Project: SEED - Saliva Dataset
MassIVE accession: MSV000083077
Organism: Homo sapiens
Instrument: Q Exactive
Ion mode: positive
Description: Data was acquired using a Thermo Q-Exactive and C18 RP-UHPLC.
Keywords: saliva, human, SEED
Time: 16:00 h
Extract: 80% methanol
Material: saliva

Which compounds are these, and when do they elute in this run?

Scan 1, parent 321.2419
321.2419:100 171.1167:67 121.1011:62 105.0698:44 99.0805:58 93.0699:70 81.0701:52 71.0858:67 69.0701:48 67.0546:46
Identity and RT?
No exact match. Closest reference: 7-ethenyl-1,4a,7-trimethyl-6-oxo-2,3,4,8,8a,9,10,10a-octahydrophenanthrene-1-carboxylic acid, C=CC1(C)CC2CCC3C(C)(C(=O)O)CCCC3(C)C2=CC1=O ([M+H]+ 317.2111), shifted by +4.0313 (+H4). Ion C20H33O3+, neutral C20H32O3. The link is tentative. Retention time: 5.8 min.
Peaks: 321.2419: C20H33O3+ (precursor); 171.1167: C13H15+; 121.1011: C9H13+; 105.0698: C8H9+; 99.0805: C6H11O+; 93.0699: C7H9+; 81.0701: C6H9+; 71.0858: C5H11+; 69.0701: C5H9+; 67.0546: C5H7+

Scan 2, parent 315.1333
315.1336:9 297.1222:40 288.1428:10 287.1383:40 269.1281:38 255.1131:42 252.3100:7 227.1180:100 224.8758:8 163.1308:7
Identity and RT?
C17H19N2O4+; most likely C17H18N2O4 as [M+H]+. No structure assigned. Confidence 0.96. Retention time: 3.8 min.
Peaks: 315.1336: C17H19N2O4+ (precursor); 297.1222: C17H17N2O3+ loss of H2O; 287.1383: C16H19N2O3+ loss of CO; 269.1281: C16H17N2O2+ loss of CH2O2; 255.1131: C15H15N2O2+ loss of C2H4O2; 227.1180: C14H15N2O+ loss of C3H4O3

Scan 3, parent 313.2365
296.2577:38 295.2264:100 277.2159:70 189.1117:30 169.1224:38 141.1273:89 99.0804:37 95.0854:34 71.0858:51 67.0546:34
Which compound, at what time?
Composition C18H33O4+; not identified further. Confidence 1.00. Retention time: 4.8 min.
Peaks: 295.2264: C18H31O3+ loss of H2O; 277.2159: C18H29O2+ loss of 2 H2O; 189.1117: C9H17O4+; 169.1224: C10H17O2+; 141.1273: C9H17O+; 99.0804: C6H11O+; 95.0854: C7H11+; 71.0858: C5H11+; 67.0546: C5H7+

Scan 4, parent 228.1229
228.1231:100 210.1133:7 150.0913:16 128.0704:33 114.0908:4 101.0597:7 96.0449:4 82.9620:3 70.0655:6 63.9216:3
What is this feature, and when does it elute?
Composition C11H18NO4+; not identified further. Confidence 1.00. Retention time: 3.4 min.
Peaks: 228.1231: C11H18NO4+ (precursor); 210.1133: C11H16NO3+ loss of H2O; 150.0913: C9H12NO+ loss of C2H6O3; 128.0704: C6H10NO2+; 114.0908: C6H12NO+; 101.0597: C5H9O2+; 96.0449: C5H6NO+; 70.0655: C4H8N+

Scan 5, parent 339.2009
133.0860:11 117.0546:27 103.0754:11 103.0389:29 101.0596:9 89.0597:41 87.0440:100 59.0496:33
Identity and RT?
C15H31O8+; most likely C15H30O8 as [M+H]+. No structure assigned. Confidence 0.92. Retention time: 3.0 min.
Peaks: 133.0860: C6H13O3+; 117.0546: C5H9O3+; 103.0754: C5H11O2+; 103.0389: C4H7O3+; 101.0596: C5H9O2+; 89.0597: C4H9O2+; 87.0440: C4H7O2+; 59.0496: C3H7O+
Candidates for C15H30O8 [M+H]+, with the chance of each: 10% COCCOCCOCCOCCOCCOCCC(=O)OC; 4% CCOC(=O)COCCOCCOCCOCCOCCOC; 86% something else

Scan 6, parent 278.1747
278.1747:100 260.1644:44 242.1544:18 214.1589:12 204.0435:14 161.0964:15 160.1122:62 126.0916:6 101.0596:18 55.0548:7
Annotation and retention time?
C16H24NO3+; most likely C16H23NO3 as [M+H]+. No structure assigned. Confidence 0.99. Retention time: 3.3 min.
Peaks: 278.1747: C16H24NO3+ (precursor); 260.1644: C16H22NO2+ loss of H2O; 242.1544: C16H20NO+ loss of 2 H2O; 214.1589: C15H20N+ loss of CH2O2 + H2O; 161.0964: C11H13O+; 160.1122: C11H14N+; 126.0916: C7H12NO+; 101.0596: C5H9O2+; 55.0548: C4H7+

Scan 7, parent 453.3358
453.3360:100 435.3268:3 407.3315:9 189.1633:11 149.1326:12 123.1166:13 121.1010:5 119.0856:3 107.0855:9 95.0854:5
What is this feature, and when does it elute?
Composition C30H45O3+; not identified further. Confidence 1.00. Retention time: 4.7 min.
Peaks: 453.3360: C30H45O3+ (precursor); 435.3268: C30H43O2+ loss of H2O; 407.3315: C29H43O+ loss of CH2O2; 189.1633: C14H21+; 149.1326: C11H17+; 123.1166: C9H15+; 121.1010: C9H13+; 119.0856: C9H11+; 107.0855: C8H11+; 95.0854: C7H11+

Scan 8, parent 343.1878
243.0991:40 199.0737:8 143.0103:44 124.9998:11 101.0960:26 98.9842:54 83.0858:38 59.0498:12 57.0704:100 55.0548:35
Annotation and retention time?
C14H32O7P+; most likely C14H31O7P as [M+H]+. No structure assigned. Confidence 0.95. Retention time: 4.7 min.
Peaks: 243.0991: C8H20O6P+; 199.0737: C6H16O5P+; 143.0103: C2H8O5P+; 124.9998: C2H6O4P+; 101.0960: C6H13O+; 98.9842: H4O4P+; 83.0858: C6H11+; 59.0498: C3H7O+; 57.0704: C4H9+; 55.0548: C4H7+
Candidates for C14H31O7P [M+H]+, with the chance of each: 30% bis(2-butoxyethyl) 2-hydroxyethyl phosphate, CCCCOCCOP(=O)(OCCO)OCCOCCCC; 11% CCCCOCCOCCOP(=O)(O)OCCOCCCC (in silico); 59% something else

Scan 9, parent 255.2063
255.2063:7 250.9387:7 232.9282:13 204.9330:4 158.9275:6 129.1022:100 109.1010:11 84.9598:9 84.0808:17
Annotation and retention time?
Composition C14H27N2O2+; not identified further. Confidence 0.99. Retention time: 4.5 min.
Peaks: 255.2063: C14H27N2O2+ (precursor); 129.1022: C6H13N2O+; 109.1010: C8H13+; 84.0808: C5H10N+

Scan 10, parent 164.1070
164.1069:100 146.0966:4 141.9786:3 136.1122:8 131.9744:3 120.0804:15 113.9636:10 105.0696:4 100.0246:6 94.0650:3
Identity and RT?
Composition C10H14NO+; not identified further. Confidence 0.99. Retention time: 3.6 min.
Peaks: 164.1069: C10H14NO+ (precursor); 146.0966: C10H12N+ loss of H2O; 136.1122: C9H14N+ loss of CO; 120.0804: C8H10N+ loss of C2H4O; 105.0696: C8H9+ loss of C2H5NO; 94.0650: C6H8N+ loss of C4H6O

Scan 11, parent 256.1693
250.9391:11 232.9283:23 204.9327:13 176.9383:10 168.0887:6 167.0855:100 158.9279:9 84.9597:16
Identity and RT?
Composition C17H22NO+; not identified further. Class: Benzene and substituted derivatives. Confidence 0.93. Retention time: 3.8 min.
Peaks: 167.0855: C13H11+ loss of C4H11NO

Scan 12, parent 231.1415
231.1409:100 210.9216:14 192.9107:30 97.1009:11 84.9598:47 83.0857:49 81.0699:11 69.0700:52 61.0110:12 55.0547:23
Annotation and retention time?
Composition C12H23O2S+; not identified further. Confidence 1.00. Retention time: 4.0 min.
Peaks: 231.1409: C12H23O2S+ (precursor); 97.1009: C7H13+; 83.0857: C6H11+; 81.0699: C6H9+; 69.0700: C5H9+; 61.0110: C2H5S+; 55.0547: C4H7+
